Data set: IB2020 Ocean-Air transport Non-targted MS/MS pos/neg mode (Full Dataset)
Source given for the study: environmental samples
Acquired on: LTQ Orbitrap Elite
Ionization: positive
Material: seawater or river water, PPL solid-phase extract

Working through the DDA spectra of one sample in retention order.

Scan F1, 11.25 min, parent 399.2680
69.069 <78> [C5H9+], 97.101 <16> [C7H13+], 105.069 <22> [C8H9+], 111.116 <14> [C8H15+], 121.064 <15> [C8H9O+], 137.132 <11> [C10H17+], 181.101 <10> [C14H13+], 195.116 <11> [C15H15+], 199.073 <15>, 207.117 <11> [C16H15+], 221.095 <121> [C16H13O+], 223.111 <21> [C16H15O+], 233.132 <12> [C18H17+], 243.117 <10> [C19H15+], 245.131 <18> [C19H17+], 246.103 <10>, 247.146 <13> [C19H19+], 259.147 <17> [C20H19+], 261.126 <90> [C19H17O+], 273.126 <55> [C20H17O+], 273.162 <31> [C21H21+], 275.142 <43> [C20H19O+], 286.135 <12>, 287.144 <18>, 287.175 <12>, 288.150 <33> [C21H20O+•], 289.159 <20>, 297.163 <27> [C23H21+], 300.150 <16> [C22H20O+•], 301.158 <82> [C22H21O+], 315.173 <93> [C23H23O+], 339.210 <12> [C26H27+], 381.255 <10> [C29H33+], 383.236 <21> [C28H31O+], 384.242 <17> [C28H32O+•], 399.267 <999> [precursor]
Result: Level 4: C29H35O+.

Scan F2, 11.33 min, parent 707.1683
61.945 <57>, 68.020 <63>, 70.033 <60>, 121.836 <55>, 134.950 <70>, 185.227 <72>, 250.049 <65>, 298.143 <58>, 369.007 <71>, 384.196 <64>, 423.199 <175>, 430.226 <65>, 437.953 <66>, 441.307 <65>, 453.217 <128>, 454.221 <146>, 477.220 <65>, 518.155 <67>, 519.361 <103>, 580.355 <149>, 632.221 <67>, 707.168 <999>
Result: Unassigned.

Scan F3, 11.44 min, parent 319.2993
67.054 <68> [C5H7+], 69.069 <27> [C5H9+], 81.069 <221> [C6H9+], 83.085 <52> [C6H11+], 93.069 <31> [C7H9+], 95.085 <303> [C7H11+], 97.101 <49> [C7H13+], 99.080 <18> [C6H11O+], 105.069 <18> [C8H9+], 107.085 <38> [C8H11+], 109.101 <275> [C8H13+], 111.116 <26> [C8H15+], 119.085 <24> [C9H11+], 121.101 <82> [C9H13+], 123.116 <185> [C9H15+], 133.101 <46> [C10H13+], 135.116 <78> [C10H15+], 137.132 <112> [C10H17+], 147.116 <50> [C11H15+], 149.132 <46> [C11H17+], 151.148 <60> [C11H19+], 161.132 <44> [C12H17+], 163.147 <20> [C12H19+], 165.163 <39> [C12H21+], 175.147 <37> [C13H19+], 179.179 <22> [C13H23+], 189.163 <20> [C14H21+], 205.194 <22> [C15H25+], 219.210 <19> [C16H27+], 221.190 <22> [C15H25O+], 235.205 <31> [C16H27O+], 249.221 <27> [C17H29O+], 263.236 <28> [C18H31O+], 277.251 <17> [C19H33O+], 301.288 <224> [C22H37+], 319.298 <999> [precursor]
Result: Ion formula C22H39O+; adduct and structure open. Confidence 1.00.

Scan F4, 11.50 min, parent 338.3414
69.069 <137>, 71.085 <106>, 81.069 <143> [C6H9+], 83.085 <270> [C6H11+], 85.101 <97> [C6H13+], 95.085 <201> [C7H11+], 97.064 <82> [C6H9O+], 97.100 <349> [C7H13+], 100.075 <132> [C5H10NO+], 109.100 <165> [C8H13+], 111.080 <112> [C7H11O+], 111.116 <241> [C8H15+], 114.091 <224> [C6H12NO+], 121.100 <138> [C9H13+], 123.116 <112> [C9H15+], 125.095 <102> [C8H13O+], 125.132 <95> [C9H17+], 128.106 <185> [C7H14NO+], 135.116 <212> [C10H15+], 139.111 <102> [C9H15O+], 142.122 <127> [C8H16NO+], 149.132 <204> [C11H17+], 153.127 <79> [C10H17O+], 156.138 <108> [C9H18NO+], 163.147 <137> [C12H19+], 170.153 <81> [C10H20NO+], 177.163 <94> [C13H21+], 184.169 <72> [C11H22NO+], 191.178 <62>, 198.184 <62> [C12H24NO+], 226.215 <62> [C14H28NO+], 303.303 <433> [C22H39+], 304.307 <100>, 321.314 <373> [C22H41O+], 322.317 <89>, 338.340 <999> [precursor]
Result: [M+H]+ of FA 22:1 amide, C22H43NO; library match, given at the level the spectrum supports.

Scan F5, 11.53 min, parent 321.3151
57.069 <14> [C4H9+], 67.054 <17> [C5H7+], 69.069 <63> [C5H9+], 71.085 <26> [C5H11+], 81.069 <70> [C6H9+], 83.085 <117> [C6H11+], 85.101 <25> [C6H13+], 95.085 <107> [C7H11+], 97.064 <19> [C6H9O+], 97.101 <150> [C7H13+], 99.080 <14> [C6H11O+], 107.085 <19> [C8H11+], 109.101 <97> [C8H13+], 111.080 <26> [C7H11O+], 111.116 <95> [C8H15+], 113.096 <12> [C7H13O+], 121.101 <46> [C9H13+], 123.116 <67> [C9H15+], 125.096 <14> [C8H13O+], 125.132 <37> [C9H17+], 135.116 <79> [C10H15+], 137.132 <36> [C10H17+], 139.111 <12> [C9H15O+], 149.132 <60> [C11H17+], 151.148 <24> [C11H19+], 163.148 <30> [C12H19+], 177.163 <18> [C13H21+], 191.179 <15> [C14H23+], 193.194 <12> [C14H25+], 205.195 <14> [C15H25+], 219.210 <14> [C16H27+], 221.225 <13> [C16H29+], 233.225 <14> [C17H29+], 247.242 <13> [C18H31+], 303.304 <233> [C22H39+], 321.314 <999> [precursor]
Result: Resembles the [M+H-H2O]+ spectrum of FA 18:1 (m/z 265.2526); the precursor differs by +C4H8. Ion formula C22H41O+. Suggests C4H8 more (longer chain). May be an in-source fragment of F4.

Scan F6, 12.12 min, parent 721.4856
71.084 <15>, 97.099 <16>, 125.096 <35> [C8H13O+], 153.089 <15>, 157.120 <10>, 203.127 <90> [C10H19O4+], 211.203 <22>, 225.109 <386> [C10H18NaO4+], 226.111 <21>, 229.215 <11>, 239.234 <17>, 243.082 <9>, 285.242 <73> [C17H33O3+], 309.242 <19>, 397.274 <122>, 398.274 <10>, 443.261 <46> [C23H39O8+], 444.269 <10>, 447.293 <17>, 465.244 <487> [C23H38NaO8+], 465.291 <10>, 466.246 <78>, 469.276 <431> [C23H42NaO8+], 470.279 <83>, 471.291 <10>, 493.275 <195> [C25H42NaO8+], 494.280 <23>, 497.381 <123> [C29H53O6+], 498.386 <22>, 519.215 <13>, 519.364 <830> [C29H52NaO6+], 520.367 <168>, 522.171 <10>, 560.339 <15>, 651.384 <11>, 721.483 <999> [precursor]
Result: Ion C39H70NaO10+, likely [M+Na]+ of C39H70O10; structure open. Class: Glycerolipids. Confidence 0.95.
Possible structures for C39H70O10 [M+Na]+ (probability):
  CCCCCCCCCCCCCCCC(=O)OCC(COC(=O)CCCCCCCC(=O)OC)OC(=O)CCCCCCCC(=O)OC (in silico) 0.16
  CCCCCCCCCCCCCCCC(=O)OC(COC(=O)CCCCCCCC(=O)OC)COC(=O)CCCCCCCC(=O)OC (in silico) 0.05
  not listed 0.79

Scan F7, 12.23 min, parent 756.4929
59.067 <10>, 71.086 <25>, 85.101 <25>, 95.085 <42> [C7H11+], 97.101 <20>, 109.101 <29>, 111.117 <18>, 137.132 <21>, 191.001 <25>, 209.010 <14>, 211.205 <142> [C14H27O+], 229.215 <43> [C14H29O2+], 285.216 <24>, 285.241 <999> [C17H33O3+], 437.213 <11>, 469.277 <11>, 470.280 <18>, 495.439 <207> [C31H59O4+], 511.254 <31>, 558.174 <10>, 652.659 <10>, 698.490 <53>
Result: sulfoquinovosyldiacylglycerol; SQDG 14:0_14:0; C37H70O12S; [M+NH4]+.

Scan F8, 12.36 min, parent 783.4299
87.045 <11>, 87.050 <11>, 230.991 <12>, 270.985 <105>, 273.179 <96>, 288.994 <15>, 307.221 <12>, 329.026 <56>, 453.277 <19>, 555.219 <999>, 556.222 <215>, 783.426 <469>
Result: Unassigned.

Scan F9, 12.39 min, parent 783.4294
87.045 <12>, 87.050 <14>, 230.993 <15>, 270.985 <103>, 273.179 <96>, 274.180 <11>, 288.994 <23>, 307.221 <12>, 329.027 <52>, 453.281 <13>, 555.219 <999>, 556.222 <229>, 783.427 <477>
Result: Unknown.

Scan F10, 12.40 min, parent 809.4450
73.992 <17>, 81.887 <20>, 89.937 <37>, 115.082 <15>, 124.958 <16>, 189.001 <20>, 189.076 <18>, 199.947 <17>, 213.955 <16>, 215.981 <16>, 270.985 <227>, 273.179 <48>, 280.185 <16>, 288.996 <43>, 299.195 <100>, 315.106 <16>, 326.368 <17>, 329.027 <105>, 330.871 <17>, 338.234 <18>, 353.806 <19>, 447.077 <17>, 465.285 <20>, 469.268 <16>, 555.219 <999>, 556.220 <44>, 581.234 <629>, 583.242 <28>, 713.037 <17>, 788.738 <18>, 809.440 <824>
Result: No confident match or formula.

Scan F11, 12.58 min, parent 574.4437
63.937 <9>, 63.940 <5>, 334.234 <247> [C18H33NNaO3+], 335.237 <35>, 346.234 <12> [C19H33NNaO3+], 348.250 <23> [C19H35NNaO3+], 574.442 <999> [precursor]
Result: Ion C33H61NNaO5+, likely [M+Na]+ of C33H61NO5; structure open. Class: Carboxylic acids and derivatives. Confidence 0.99.
Possible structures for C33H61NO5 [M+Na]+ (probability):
  CC(C)CCCCCCCC=CCCC(=O)OC(CCCCCCCCCCC(C)C)CC(=O)NCC(=O)O 0.24
  2-[8-[(Z)-pentadec-9-enoyl]oxyhexadecanoylamino]acetic acid, CCCCCC=CCCCCCCCC(=O)OC(CCCCCCCC)CCCCCCC(=O)NCC(=O)O 0.13
  not listed 0.63

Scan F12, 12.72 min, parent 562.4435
320.219 <12> [C17H31NNaO3+], 334.234 <171> [C18H33NNaO3+], 335.237 <25>, 348.250 <33> [C19H35NNaO3+], 562.443 <999> [precursor]
Result: Ion C32H61NNaO5+, likely [M+Na]+ of C32H61NO5; structure open. Class: Carboxylic acids and derivatives. Confidence 0.99.
Possible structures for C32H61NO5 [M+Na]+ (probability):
  2-(8-tetradecanoyloxyhexadecanoylamino)acetic acid, CCCCCCCCCCCCCC(=O)OC(CCCCCCCC)CCCCCCC(=O)NCC(=O)O 0.14
  CC(C)CCCCCCCCCCC(=O)OC(CCCCCCCCCCC(C)C)CC(=O)NCC(=O)O 0.07
  CCCCCCCCCCCCCC(=O)OC(CCCCCCCCCCCCC)CC(=O)NCC(=O)O (in silico) 0.06
  not listed 0.73

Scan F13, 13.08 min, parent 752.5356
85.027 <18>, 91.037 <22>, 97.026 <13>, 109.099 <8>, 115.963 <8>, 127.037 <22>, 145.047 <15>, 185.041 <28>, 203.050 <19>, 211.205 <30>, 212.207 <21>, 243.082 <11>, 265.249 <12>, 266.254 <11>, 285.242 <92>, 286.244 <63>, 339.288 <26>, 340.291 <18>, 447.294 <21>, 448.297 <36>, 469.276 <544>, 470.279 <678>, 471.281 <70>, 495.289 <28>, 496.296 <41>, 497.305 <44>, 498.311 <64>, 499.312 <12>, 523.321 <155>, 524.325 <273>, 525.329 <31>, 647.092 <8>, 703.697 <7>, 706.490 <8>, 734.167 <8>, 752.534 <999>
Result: No annotation.

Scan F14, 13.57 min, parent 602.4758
66.940 <29>, 66.944 <20>, 262.252 <11>, 329.025 <5>, 348.251 <14>, 362.266 <442> [C20H37NNaO3+], 363.268 <41>, 602.474 <999> [precursor]
Result: Ion C35H65NNaO5+, likely [M+Na]+ of C35H65NO5; structure open. Class: Carboxylic acids and derivatives. Confidence 0.98.
Possible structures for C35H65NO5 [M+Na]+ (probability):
  COC(=O)CNC(=O)CC(CCCCCCCCCCCC(C)C)OC(=O)CCC=CCCCCCCCC(C)C 0.13
  2-[9-[(Z)-pentadec-9-enoyl]oxyoctadecanoylamino]acetic acid, CCCCCC=CCCCCCCCC(=O)OC(CCCCCCCCC)CCCCCCCC(=O)NCC(=O)O 0.12
  CC(C)CCCCCCCC=CCCC(=O)OC(CCCCCCCCCCCCC(C)C)CC(=O)NCC(=O)O (in silico) 0.07
  not listed 0.68

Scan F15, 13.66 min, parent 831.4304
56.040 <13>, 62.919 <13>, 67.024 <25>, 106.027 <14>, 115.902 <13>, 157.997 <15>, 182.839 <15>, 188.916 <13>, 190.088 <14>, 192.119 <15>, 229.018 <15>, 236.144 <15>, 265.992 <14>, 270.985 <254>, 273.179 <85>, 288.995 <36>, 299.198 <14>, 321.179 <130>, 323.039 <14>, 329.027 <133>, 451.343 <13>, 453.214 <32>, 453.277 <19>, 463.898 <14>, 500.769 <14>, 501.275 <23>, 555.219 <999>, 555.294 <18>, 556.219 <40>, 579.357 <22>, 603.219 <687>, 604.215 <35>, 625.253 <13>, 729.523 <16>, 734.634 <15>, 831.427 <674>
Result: Not annotated.

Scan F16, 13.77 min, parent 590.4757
334.236 <7>, 348.250 <215> [C19H35NNaO3+], 349.253 <31>, 362.266 <27> [C20H37NNaO3+], 590.474 <999> [precursor]
Result: Ion C34H65NNaO5+, likely [M+Na]+ of C34H65NO5; structure open. Class: Carboxylic acids and derivatives. Confidence 0.99.
Possible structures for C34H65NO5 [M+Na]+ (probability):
  CC(C)CCCCCCCCCCCC(=O)OC(CCCCCCCCCCCC(C)C)CC(=O)NCC(=O)O 0.30
  NAGly 15:0/17:0, CCCCCCCCCCCCCCC(=O)OC(CCCCCCCC)CCCCCCCC(=O)NCC(=O)O 0.19
  CCCCCCCCCCCCCCC(CC(=O)NCC(=O)O)OC(=O)CCCCCCCCCCCC(C)C 0.06
  not listed 0.45

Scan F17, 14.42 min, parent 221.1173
57.962 <13>, 78.908 <19>, 84.959 <19>, 90.977 <34>, 97.065 <18> [C6H9O+], 107.011 <18>, 117.118 <25>, 119.085 <27> [C9H11+], 121.102 <20>, 133.065 <30> [C9H9O+], 133.102 <38>, 137.060 <30> [C8H9O2+], 151.112 <20> [C10H15O+], 157.101 <26> [C12H13+], 160.147 <17>, 161.059 <45> [C10H9O2+], 161.096 <96> [C11H13O+], 161.132 <41>, 165.054 <271> [C9H9O3+], 165.090 <30> [C10H13O2+], 175.075 <30> [C11H11O2+], 175.111 <77> [C12H15O+], 175.148 <18>, 179.106 <233> [C11H15O2+], 193.086 <40> [C11H13O3+], 193.122 <39> [C12H17O2+], 194.885 <27>, 203.069 <73>, 203.106 <119> [C13H15O2+], 203.144 <29>, 215.050 <19>, 221.115 <999> [precursor]
Result: Ion formula C13H17O3+; adduct and structure open. Confidence 1.00.

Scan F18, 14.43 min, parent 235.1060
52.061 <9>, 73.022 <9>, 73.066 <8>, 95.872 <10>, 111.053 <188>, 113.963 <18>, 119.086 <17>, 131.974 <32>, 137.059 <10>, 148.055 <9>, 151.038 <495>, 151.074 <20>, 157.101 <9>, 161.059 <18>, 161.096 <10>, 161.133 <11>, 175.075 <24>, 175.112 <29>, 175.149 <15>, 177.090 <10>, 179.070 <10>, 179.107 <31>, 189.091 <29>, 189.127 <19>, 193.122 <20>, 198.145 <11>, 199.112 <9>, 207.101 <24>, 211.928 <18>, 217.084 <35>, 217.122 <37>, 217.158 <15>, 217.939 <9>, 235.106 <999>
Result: Unknown.
